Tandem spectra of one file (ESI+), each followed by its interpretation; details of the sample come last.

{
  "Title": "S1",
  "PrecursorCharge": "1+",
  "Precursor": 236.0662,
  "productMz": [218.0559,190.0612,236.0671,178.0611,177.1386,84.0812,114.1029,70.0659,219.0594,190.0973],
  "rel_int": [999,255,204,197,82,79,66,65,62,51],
  "assignment": ["C10H8N3O3+","C9H8N3O2+","C10H10N3O4+ precursor","C8H8N3O2+","","","","","",""]
}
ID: C10H10N3O4+; most likely C10H9N3O4 as [M+H]+. No structure assigned. (p = 0.93). Eluted at 31 s.

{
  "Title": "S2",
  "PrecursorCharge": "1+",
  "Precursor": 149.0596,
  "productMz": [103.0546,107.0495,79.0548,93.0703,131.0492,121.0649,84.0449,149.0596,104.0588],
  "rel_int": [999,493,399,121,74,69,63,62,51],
  "assignment": ["C8H7+","C7H7O+","C6H7+","C7H9+","C9H7O+","C8H9O+","","C9H9O2+ precursor",""]
}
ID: C9H9O2+; most likely C9H8O2 as [M+H]+. No structure assigned. (p = 0.98). Eluted at 30 s.

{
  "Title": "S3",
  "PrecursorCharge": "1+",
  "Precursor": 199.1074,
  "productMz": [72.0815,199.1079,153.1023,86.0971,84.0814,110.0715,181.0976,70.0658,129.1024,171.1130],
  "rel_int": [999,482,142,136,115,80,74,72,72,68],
  "assignment": ["C4H10N+","C9H15N2O3+ precursor","C8H13N2O+","C5H12N+","C5H10N+","","C9H13N2O2+","C4H8N+","C6H13N2O+","C8H15N2O2+"]
}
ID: Composition C9H15N2O3+; not identified further. (p = 0.99). Eluted at 26 s.
Chance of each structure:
- 1-[(2S)-2-amino-3-methylbutanoyl]pyrrolidine-2,5-dione, CC(C)C(N)C(=O)N1C(=O)CCC1=O as [M+H]+ 0.10
- 2-[(2-acetamidoacetyl)amino]-3-methylbutanoic acid, CC(=O)NCC(=O)NC(C(=O)O)C(C)C as [M+H-H2O]+ 0.03
- CC(=O)C1NC(=O)C(C(C)C)NC1=O as [M+H]+ (in silico) 0.03
- not listed 0.84

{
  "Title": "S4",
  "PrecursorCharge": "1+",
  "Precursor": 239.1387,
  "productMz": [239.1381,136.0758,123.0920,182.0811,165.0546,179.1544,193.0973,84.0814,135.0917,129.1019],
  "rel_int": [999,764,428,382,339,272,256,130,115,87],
  "assignment": ["C12H19N2O3+ precursor","C8H10NO+","C7H11N2+","C9H12NO3+","C9H9O3+","","C10H13N2O2+","C5H10N+","C8H11N2+","C6H13N2O+"]
}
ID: Composition C12H19N2O3+; not identified further. (p = 0.94). Eluted at 26 s.

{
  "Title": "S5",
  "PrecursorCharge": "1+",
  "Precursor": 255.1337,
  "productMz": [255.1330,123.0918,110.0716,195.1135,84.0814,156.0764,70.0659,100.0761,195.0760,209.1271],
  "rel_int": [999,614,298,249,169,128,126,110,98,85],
  "assignment": ["C12H19N2O4+ precursor","C7H11N2+","","C10H15N2O2+","C5H10N+","","C4H8N+","C5H10NO+","C9H11N2O3+",""]
}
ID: Composition C12H19N2O4+; not identified further. (p = 0.98). Eluted at 25 s.

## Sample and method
Sample origin: Rattus norvegicus
Acquired on: Q Exactive
Sleep: ad libitum
Latitude and longitude as deposited: 42.06 N, 87.67 W
Material: feces
Time: time point 4
Extract: methanol-water methanol-water (1:1)
Method: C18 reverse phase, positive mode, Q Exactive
Strain: Sprague Dawley
Treatment: control diet
Project: ONR Primary - Stool and Plasma
Repository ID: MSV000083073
